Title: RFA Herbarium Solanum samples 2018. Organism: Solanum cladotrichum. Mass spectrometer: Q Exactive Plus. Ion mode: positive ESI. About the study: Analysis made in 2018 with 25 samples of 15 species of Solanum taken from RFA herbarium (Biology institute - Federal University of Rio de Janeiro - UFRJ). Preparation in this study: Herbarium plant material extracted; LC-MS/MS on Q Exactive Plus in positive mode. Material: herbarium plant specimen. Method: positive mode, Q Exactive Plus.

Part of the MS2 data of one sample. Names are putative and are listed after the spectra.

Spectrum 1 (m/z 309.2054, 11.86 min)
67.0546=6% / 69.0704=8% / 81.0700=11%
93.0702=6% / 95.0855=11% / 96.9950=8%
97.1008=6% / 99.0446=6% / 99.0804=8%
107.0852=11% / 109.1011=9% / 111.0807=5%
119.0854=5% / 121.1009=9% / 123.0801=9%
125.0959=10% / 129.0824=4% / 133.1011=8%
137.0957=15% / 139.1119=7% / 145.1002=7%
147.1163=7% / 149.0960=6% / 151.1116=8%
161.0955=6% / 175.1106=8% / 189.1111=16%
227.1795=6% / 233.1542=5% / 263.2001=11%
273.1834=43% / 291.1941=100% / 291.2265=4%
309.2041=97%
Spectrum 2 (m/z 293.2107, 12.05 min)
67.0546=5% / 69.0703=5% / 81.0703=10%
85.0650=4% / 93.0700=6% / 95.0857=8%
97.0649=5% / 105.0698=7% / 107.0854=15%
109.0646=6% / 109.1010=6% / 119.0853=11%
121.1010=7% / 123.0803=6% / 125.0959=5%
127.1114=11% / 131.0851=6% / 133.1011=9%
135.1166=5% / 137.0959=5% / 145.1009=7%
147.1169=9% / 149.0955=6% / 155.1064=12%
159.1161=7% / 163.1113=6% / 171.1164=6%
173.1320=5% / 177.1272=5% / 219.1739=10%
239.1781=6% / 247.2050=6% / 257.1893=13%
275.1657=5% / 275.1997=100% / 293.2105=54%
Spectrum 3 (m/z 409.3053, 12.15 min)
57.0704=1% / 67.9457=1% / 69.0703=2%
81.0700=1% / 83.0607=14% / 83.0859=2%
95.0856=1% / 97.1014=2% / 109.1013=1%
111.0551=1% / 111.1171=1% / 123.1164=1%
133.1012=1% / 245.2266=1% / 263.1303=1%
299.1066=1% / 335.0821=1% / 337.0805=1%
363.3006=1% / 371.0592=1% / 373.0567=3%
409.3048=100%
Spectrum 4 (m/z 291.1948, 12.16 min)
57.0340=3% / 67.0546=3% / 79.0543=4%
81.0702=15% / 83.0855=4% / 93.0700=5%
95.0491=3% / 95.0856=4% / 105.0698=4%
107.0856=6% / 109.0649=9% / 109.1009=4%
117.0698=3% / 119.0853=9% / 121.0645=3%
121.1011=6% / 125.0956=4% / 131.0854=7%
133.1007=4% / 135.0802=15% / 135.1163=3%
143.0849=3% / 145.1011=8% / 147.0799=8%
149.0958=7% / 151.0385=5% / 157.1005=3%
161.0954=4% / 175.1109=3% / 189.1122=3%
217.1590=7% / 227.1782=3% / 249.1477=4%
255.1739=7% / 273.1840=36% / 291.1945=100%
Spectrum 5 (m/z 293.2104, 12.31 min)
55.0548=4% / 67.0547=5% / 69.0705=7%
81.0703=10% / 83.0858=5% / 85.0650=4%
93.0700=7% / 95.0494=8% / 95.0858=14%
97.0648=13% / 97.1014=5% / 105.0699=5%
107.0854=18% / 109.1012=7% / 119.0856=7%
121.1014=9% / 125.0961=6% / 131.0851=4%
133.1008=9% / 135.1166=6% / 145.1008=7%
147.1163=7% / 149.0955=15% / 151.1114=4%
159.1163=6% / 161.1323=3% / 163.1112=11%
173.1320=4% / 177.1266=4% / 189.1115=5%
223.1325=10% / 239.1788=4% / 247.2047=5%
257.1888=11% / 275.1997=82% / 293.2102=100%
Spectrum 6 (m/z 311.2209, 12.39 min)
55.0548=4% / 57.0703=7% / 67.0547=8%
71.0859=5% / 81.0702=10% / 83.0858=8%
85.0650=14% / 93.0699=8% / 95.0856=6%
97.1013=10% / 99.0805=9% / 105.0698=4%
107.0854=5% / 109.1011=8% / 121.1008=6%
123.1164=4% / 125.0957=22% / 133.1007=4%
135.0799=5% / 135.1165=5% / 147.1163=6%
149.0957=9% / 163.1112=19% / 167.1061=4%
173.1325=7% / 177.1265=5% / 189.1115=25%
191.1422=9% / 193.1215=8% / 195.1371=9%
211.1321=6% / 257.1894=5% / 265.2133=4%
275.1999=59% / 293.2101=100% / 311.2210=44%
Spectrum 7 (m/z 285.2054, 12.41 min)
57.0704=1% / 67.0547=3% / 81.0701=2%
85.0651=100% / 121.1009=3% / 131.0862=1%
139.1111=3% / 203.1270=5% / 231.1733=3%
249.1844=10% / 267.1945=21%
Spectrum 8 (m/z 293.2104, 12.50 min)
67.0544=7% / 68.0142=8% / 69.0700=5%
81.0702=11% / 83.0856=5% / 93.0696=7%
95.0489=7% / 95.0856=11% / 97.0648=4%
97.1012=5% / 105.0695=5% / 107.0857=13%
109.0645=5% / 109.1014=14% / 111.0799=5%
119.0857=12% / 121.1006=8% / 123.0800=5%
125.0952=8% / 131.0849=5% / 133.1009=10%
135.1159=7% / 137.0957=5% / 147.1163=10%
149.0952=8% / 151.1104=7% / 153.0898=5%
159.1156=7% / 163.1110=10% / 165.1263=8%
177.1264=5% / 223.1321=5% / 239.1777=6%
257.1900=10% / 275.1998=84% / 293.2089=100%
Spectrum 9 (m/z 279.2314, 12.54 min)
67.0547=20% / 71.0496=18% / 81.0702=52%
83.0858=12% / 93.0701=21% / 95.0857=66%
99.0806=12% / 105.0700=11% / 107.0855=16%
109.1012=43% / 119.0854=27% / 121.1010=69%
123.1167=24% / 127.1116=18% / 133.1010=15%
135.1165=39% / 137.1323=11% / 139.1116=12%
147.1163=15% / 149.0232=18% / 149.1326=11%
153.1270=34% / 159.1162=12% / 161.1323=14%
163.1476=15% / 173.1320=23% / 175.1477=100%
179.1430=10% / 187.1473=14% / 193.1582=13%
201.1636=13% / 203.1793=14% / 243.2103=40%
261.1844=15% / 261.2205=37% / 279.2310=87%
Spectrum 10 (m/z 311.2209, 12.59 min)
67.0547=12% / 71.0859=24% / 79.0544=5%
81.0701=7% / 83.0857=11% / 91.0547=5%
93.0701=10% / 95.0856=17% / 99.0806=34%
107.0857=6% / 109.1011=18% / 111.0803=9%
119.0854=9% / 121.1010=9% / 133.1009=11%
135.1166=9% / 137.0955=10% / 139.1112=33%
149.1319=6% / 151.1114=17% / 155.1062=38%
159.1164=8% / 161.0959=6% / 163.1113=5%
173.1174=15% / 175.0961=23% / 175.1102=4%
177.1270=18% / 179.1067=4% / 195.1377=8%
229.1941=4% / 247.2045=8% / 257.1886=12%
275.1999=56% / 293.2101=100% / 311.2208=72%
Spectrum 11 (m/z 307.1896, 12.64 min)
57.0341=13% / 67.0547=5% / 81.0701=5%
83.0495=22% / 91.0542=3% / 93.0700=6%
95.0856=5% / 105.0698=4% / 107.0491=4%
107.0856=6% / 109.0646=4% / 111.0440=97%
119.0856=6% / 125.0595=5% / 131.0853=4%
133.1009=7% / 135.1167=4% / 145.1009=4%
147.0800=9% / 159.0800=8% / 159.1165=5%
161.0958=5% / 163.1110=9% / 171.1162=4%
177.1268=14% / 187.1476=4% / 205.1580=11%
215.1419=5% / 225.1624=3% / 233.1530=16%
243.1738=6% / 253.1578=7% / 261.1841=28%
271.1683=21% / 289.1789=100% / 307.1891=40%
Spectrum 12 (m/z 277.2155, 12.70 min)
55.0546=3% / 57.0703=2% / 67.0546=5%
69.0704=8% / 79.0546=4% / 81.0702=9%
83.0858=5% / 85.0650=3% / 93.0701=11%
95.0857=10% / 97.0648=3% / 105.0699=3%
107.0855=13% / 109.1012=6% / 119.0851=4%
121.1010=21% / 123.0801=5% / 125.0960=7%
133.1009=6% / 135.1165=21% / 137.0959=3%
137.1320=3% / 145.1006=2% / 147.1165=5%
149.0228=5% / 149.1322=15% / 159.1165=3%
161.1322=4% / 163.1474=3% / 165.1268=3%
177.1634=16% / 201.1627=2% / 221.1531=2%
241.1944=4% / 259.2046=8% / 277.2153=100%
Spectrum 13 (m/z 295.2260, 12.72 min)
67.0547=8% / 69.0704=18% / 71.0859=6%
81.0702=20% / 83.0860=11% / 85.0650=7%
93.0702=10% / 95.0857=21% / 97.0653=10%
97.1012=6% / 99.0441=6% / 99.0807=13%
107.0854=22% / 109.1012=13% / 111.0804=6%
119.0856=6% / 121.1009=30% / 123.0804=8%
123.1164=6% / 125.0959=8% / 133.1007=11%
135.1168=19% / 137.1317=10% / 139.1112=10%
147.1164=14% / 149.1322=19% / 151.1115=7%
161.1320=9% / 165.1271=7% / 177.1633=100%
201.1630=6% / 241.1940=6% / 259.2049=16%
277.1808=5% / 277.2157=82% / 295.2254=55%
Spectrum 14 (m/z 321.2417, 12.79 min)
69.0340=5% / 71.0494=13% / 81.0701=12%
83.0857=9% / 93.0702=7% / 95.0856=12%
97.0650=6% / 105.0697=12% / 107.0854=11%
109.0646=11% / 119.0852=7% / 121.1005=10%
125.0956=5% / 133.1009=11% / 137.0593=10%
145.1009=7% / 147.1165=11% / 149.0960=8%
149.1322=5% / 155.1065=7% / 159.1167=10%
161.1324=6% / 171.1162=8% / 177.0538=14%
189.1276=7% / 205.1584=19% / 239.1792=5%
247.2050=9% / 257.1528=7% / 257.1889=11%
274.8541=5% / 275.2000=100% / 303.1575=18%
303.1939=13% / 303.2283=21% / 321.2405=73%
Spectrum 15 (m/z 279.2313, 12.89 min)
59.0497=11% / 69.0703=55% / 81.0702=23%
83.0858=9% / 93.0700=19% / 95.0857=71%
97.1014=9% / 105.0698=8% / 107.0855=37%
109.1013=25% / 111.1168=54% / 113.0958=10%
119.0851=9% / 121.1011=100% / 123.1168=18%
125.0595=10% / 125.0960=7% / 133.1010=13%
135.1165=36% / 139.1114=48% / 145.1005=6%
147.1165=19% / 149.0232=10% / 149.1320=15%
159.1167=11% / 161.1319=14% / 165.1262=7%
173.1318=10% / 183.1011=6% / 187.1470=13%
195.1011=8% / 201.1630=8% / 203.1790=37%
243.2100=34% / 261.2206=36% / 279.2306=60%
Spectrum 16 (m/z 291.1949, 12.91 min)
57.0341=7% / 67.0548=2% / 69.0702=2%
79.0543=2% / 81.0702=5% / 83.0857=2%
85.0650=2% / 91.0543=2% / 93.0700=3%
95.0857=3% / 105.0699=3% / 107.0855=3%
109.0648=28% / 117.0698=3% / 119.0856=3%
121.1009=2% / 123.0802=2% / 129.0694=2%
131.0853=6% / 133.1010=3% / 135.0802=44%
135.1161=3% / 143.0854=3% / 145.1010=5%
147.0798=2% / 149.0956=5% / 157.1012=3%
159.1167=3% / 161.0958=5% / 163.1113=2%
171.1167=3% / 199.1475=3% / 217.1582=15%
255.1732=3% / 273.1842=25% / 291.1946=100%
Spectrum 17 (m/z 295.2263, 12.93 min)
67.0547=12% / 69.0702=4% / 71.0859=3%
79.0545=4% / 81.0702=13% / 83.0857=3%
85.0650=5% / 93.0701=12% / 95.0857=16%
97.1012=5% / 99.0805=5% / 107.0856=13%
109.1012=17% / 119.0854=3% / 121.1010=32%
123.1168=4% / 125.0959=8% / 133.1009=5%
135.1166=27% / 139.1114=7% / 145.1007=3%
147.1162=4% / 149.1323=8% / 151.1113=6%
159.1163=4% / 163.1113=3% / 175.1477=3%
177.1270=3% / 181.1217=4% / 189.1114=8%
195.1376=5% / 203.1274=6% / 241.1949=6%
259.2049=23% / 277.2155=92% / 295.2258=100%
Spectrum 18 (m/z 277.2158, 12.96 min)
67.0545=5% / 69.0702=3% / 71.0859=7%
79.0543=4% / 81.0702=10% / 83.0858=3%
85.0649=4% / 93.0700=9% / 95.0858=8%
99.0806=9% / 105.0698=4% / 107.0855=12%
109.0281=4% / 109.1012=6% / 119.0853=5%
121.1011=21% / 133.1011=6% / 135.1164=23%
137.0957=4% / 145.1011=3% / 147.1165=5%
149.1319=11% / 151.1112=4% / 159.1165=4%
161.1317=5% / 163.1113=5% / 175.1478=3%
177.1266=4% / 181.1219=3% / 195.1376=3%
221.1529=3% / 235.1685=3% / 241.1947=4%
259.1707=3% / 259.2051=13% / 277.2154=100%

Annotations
1 (309.2054): Ion formula C18H29O4+; adduct and structure open.
2 (293.2107): Ion formula C18H29O3+; adduct and structure open.
3 (409.3053): Level 4: C23H40N2O4 | [M+H]+.
4 (291.1948): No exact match. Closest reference: FA 18:2;O3 ([M+H-2H2O]+ 293.2111), shifted by -2.0157 (-H2). Ion formula C18H27O3+. The formula is firmer than the structure.
5 (293.2104): Ion formula C18H29O3+; adduct and structure open. Likely class: Fatty Acyls. (p = 1.00)
6 (311.2209): Ion formula C18H31O4+; adduct and structure open. Likely class: Fatty Acyls. (p = 1.00)
7 (285.2054): Ion formula C16H29O4+; adduct and structure open.
8 (293.2104): Not annotated.
9 (279.2314): Ion formula C18H31O2+; adduct and structure open. Likely class: Fatty Acyls.
10 (311.2209): Ion formula C18H31O4+; adduct and structure open.
11 (307.1896): Ion formula C18H27O4+; adduct and structure open. (p = 0.99)
12 (277.2155): Ion formula C18H29O2+; adduct and structure open. (p = 1.00) May be an in-source fragment of 13.
13 (295.2260): Ion formula C18H31O3+; adduct and structure open. (p = 1.00)
14 (321.2417): Ion formula C20H33O3+; adduct and structure open. (p = 0.99)
15 (279.2313): Ion formula C18H31O2+; adduct and structure open. Likely class: Fatty Acyls.
16 (291.1949): Ion formula C18H27O3+; adduct and structure open. (p = 1.00)
17 (295.2263): Ion formula C18H31O3+; adduct and structure open. (p = 1.00)
18 (277.2158): Ion formula C18H29O2+; adduct and structure open. Likely class: Fatty Acyls. (p = 1.00)
